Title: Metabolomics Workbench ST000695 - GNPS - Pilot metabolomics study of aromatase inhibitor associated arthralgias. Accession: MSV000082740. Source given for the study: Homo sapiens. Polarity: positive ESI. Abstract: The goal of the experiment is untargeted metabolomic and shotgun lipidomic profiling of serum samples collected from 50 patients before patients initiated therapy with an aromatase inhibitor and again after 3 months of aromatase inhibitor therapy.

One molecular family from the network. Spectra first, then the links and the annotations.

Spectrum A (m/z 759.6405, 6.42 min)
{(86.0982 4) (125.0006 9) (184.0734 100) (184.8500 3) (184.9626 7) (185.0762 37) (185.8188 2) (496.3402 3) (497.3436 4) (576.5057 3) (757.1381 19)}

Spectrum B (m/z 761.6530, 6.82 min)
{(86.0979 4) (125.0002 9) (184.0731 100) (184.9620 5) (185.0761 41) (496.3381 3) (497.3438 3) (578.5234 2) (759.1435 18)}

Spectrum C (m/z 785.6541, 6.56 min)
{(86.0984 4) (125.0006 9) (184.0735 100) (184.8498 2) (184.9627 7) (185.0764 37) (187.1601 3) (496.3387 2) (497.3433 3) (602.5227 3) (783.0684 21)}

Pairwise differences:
B = A +H2 (2.0125)
C = B +C2 (24.0011)

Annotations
B: Level 3: SM 38:0;O2 | C43H89N2O6P | [M+H]+.
A: sphingomyelin; SM 38:1;O2; C43H87N2O6P; [M+H]+. Sum composition; the individual chains are not resolved.
C: Lipid: SM 40:2;O2 (C45H89N2O6P, [M+H]+).
